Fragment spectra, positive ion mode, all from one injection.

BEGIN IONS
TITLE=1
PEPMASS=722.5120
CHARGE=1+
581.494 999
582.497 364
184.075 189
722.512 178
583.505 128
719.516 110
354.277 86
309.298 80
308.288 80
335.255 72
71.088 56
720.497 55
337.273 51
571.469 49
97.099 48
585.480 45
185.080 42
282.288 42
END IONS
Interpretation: Ion formula C41H73NO7P+; adduct and structure open. Elutes at 10.5 min.
Peak formulas, by exact mass: 184.075: C5H15NO4P+; 354.277: C17H41NO4P+; 581.494: C39H65O3+ loss of C2H8NO4P; 722.512: C41H73NO7P+ precursor

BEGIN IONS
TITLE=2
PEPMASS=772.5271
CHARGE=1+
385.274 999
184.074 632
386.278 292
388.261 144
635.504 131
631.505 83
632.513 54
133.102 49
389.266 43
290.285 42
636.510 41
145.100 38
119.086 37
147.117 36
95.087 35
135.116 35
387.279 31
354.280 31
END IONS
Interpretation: Ion formula C45H75NO7P+; adduct and structure open. Elutes at 10.6 min.
Peak formulas, by exact mass: 133.102: C10H13+; 184.074: C5H15NO4P+; 290.285: C20H36N+; 385.274: C25H37O3+; 388.261: C24H36O4+•

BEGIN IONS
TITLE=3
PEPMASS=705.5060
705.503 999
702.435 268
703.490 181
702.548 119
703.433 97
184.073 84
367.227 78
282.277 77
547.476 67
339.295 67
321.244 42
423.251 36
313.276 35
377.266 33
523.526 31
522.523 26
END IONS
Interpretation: No annotation. Elutes at 10.7 min.

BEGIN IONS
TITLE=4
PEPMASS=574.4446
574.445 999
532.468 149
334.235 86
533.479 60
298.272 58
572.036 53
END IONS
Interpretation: No confident match or formula. Elutes at 10.8 min.

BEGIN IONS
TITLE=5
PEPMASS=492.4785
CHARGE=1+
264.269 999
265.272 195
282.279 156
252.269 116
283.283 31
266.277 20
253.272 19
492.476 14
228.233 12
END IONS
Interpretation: Head-group and chain ions give ceramide: Cer 18:1;O2/14:0, C32H63NO3, [M+H-H2O]+. Elutes at 10.8 min.
Peak formulas, by exact mass: 252.269: C17H34N+; 264.269: C18H34N+; 282.279: C18H36NO+; 492.476: C32H62NO2+ precursor

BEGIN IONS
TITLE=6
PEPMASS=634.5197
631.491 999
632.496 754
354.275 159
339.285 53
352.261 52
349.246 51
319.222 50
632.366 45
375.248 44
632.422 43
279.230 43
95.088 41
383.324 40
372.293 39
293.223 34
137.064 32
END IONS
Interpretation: No confident match or formula. Elutes at 11.1 min.

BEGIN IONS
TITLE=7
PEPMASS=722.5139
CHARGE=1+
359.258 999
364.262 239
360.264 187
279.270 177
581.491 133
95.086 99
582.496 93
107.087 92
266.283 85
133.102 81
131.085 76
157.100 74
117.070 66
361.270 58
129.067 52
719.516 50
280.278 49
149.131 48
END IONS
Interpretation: C41H73NO7P+; most likely C41H72NO7P as [M+H]+. No structure assigned. Class: Glycerophospholipids. Elutes at 11.2 min.
Peak formulas, by exact mass: 95.086: C7H11+; 117.070: C9H9+; 131.085: C10H11+; 133.102: C10H13+; 279.270: C19H35O+; 359.258: C23H35O3+; 364.262: C18H39NO4P+

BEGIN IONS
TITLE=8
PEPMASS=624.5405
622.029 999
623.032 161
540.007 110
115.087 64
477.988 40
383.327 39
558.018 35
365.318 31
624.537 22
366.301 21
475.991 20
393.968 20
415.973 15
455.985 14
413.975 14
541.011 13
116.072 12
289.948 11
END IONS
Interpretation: Unassigned. Elutes at 11.2 min.

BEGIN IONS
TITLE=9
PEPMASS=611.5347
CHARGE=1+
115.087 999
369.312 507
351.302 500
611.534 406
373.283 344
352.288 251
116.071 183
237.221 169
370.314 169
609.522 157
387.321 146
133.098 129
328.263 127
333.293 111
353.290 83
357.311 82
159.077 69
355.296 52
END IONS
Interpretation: C36H71N2O5+; most likely C36H70N2O5 as [M+H]+. No structure assigned. Class: Carboxylic acids and derivatives. Elutes at 11.3 min.
Structure candidates for C36H70N2O5 [M+H]+, most likely first: CCCCCCCCCCCCCC(CC(=O)NC(CCCN)C(=O)O)OC(=O)CCCCCCCCCCCC(C)C (in silico) (0.08); CCCCCCCCCCCCCCC(=O)OC(CCCCCCCCCCCCC)CC(=O)NC(CCCN)C(=O)O (in silico) (0.03); CC(C)CCCCCCCCCCCC(=O)OC(CCCCCCCCCCC(C)C)CC(=O)NC(CCCN)C(=O)O (in silico) (0.03); something else (0.86)
Peak formulas, by exact mass: 115.087: C5H11N2O+; 116.071: C5H10NO2+; 133.098: C5H13N2O2+; 159.077: C6H11N2O3+; 237.221: C16H29O+; 351.302: C21H39N2O2+; 355.296: C20H39N2O3+; 357.311: C20H41N2O3+; 369.312: C21H41N2O3+; 611.534: C36H71N2O5+ precursor

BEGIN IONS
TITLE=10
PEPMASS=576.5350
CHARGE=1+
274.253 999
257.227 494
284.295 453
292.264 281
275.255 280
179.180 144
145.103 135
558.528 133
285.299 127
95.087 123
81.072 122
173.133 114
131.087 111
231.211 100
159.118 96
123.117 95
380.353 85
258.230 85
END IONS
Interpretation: C37H70NO3+; most likely C37H69NO3 as [M+H]+. No structure assigned. Class: Sphingolipids. Elutes at 11.4 min.
Peak formulas, by exact mass: 95.087: C7H11+; 123.117: C9H15+; 131.087: C10H11+; 173.133: C13H17+; 179.180: C13H23+; 231.211: C17H27+; 257.227: C19H29+; 274.253: C19H32N+; 284.295: C18H38NO+; 292.264: C19H34NO+; 380.353: C24H46NO2+ loss of C13H24O; 558.528: C37H68NO2+ loss of H2O

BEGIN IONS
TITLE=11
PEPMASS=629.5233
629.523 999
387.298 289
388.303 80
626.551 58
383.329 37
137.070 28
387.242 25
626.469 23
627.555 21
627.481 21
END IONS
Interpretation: No confident match or formula. Elutes at 11.6 min.

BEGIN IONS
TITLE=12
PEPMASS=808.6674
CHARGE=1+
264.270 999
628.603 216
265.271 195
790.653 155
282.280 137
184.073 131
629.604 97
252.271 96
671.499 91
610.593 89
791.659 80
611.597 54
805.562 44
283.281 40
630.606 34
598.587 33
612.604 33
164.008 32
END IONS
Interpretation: Fragments are those of a hexosylceramide. Mass fits HexCer 18:1;O2/24:2, C48H89NO8, as [M+H]+. Elutes at 11.7 min.
Peak formulas, by exact mass: 264.270: C18H34N+; 282.280: C18H36NO+; 610.593: C42H76NO+ loss of C6H14O7; 628.603: C42H78NO2+ loss of C6H12O6

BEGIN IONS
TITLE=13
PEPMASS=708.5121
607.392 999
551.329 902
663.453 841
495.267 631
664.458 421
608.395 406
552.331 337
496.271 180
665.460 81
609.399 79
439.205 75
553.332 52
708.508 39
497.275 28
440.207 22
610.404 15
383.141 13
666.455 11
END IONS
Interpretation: No annotation. Elutes at 11.8 min.

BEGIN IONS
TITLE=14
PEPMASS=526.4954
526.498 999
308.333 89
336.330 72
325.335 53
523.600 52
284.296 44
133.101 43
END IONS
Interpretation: Unknown. Elutes at 12.0 min.

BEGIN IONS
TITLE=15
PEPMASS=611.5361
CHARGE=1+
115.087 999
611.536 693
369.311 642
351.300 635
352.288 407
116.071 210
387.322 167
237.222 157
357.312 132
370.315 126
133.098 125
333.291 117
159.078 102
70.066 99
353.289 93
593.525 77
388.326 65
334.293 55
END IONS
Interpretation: C36H71N2O5+; most likely C36H70N2O5 as [M+H]+. No structure assigned. Elutes at 12.1 min.
Structure candidates for C36H70N2O5 [M+H]+, most likely first: CCCCCCCCCCCCCC(CC(=O)NC(CCCN)C(=O)O)OC(=O)CCCCCCCCCCCC(C)C (in silico) (0.08); CCCCCCCCCCCCCCC(=O)OC(CCCCCCCCCCCCC)CC(=O)NC(CCCN)C(=O)O (in silico) (0.03); CC(C)CCCCCCCCCCCC(=O)OC(CCCCCCCCCCC(C)C)CC(=O)NC(CCCN)C(=O)O (in silico) (0.03); something else (0.86)
Peak formulas, by exact mass: 115.087: C5H11N2O+; 116.071: C5H10NO2+; 133.098: C5H13N2O2+; 237.222: C16H29O+; 333.291: C21H37N2O+; 357.312: C20H41N2O3+; 369.311: C21H41N2O3+; 387.322: C21H43N2O4+; 593.525: C36H69N2O4+ loss of H2O; 611.536: C36H71N2O5+ precursor

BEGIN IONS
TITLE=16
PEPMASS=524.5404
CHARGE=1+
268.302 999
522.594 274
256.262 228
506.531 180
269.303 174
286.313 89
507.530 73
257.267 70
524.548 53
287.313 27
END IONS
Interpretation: C34H70NO2+; most likely C34H69NO2 as [M+H]+. No structure assigned. Elutes at 12.3 min.
Structure candidates for C34H69NO2 [M+H]+, most likely first: N-[(2S,3R)-3-hydroxyoctadecan-2-yl]hexadecanamide, CCCCCCCCCCCCCCCC(=O)NC(C)C(O)CCCCCCCCCCCCCCC (0.30); something else (0.70)
Peak formulas, by exact mass: 268.302: C18H38N+; 506.531: C34H68NO+ loss of H2O

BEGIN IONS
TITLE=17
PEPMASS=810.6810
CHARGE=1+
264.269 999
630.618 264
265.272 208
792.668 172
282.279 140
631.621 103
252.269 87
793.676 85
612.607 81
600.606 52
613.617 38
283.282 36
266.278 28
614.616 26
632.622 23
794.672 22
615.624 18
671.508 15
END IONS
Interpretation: hexosylceramide; HexCer 18:1;O2/24:1; C48H91NO8; [M+H]+. Elutes at 12.4 min.
Peak formulas, by exact mass: 252.269: C17H34N+; 264.269: C18H34N+; 282.279: C18H36NO+

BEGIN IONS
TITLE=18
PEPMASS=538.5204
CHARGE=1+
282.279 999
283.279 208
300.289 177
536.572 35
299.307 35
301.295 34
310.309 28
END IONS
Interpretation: C34H68NO3+; most likely C34H67NO3 as [M+H]+. No structure assigned. Class: Fatty Acyls. Elutes at 12.4 min.
Structure candidates for C34H67NO3 [M+H]+, most likely first: 2-(hexadecanoylamino)ethyl hexadecanoate, CCCCCCCCCCCCCCCC(=O)NCCOC(=O)CCCCCCCCCCCCCCC (0.25); N-hexadecanoyl-N-(2-hydroxyethyl)hexadecanamide, CCCCCCCCCCCCCCCC(=O)N(CCO)C(=O)CCCCCCCCCCCCCCC (0.06); something else (0.69)
Peak formulas, by exact mass: 282.279: C18H36NO+

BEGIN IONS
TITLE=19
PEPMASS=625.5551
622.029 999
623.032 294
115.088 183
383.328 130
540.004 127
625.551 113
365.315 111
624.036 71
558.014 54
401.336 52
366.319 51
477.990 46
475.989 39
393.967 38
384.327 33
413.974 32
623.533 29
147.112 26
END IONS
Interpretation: Unknown. Elutes at 12.5 min.

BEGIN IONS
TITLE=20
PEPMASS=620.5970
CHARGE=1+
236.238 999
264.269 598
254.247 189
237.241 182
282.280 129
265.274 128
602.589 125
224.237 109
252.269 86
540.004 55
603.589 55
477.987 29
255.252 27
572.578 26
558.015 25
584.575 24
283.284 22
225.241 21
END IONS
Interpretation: Lipid: Cer 40:2;O2 (C40H77NO3, [M+H]+). Elutes at 13.0 min.
Peak formulas, by exact mass: 224.237: C15H30N+; 236.238: C16H30N+; 252.269: C17H34N+; 264.269: C18H34N+; 282.280: C18H36NO+; 602.589: C40H76NO2+ loss of H2O

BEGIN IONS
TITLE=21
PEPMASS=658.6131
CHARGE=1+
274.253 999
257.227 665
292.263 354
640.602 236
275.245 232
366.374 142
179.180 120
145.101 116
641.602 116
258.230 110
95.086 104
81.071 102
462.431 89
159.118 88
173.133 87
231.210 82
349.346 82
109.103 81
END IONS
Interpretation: C43H80NO3+; most likely C43H79NO3 as [M+H]+. No structure assigned. Elutes at 13.1 min.
Peak formulas, by exact mass: 81.071: C6H9+; 95.086: C7H11+; 145.101: C11H13+; 159.118: C12H15+; 173.133: C13H17+; 179.180: C13H23+; 231.210: C17H27+; 257.227: C19H29+; 274.253: C19H32N+; 366.374: C24H48NO+; 462.431: C30H56NO2+ loss of C13H24O

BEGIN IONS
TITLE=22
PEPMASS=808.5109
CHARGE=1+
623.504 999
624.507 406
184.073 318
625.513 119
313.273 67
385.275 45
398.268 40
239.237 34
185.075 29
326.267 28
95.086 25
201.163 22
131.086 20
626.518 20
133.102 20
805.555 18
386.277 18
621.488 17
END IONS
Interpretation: phosphatidylserine; PS 38:6; C44H74NO10P; [M+H]+. Elutes at 13.2 min.
Peak formulas, by exact mass: 385.275: C25H37O3+

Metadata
Source given for the study: food metagenome
MS platform: maXis
Method: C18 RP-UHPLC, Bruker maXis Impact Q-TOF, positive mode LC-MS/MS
Extract: ethanol
Material: food and beverage
Data set: Global Foodomics dataset 3500
Keywords: food
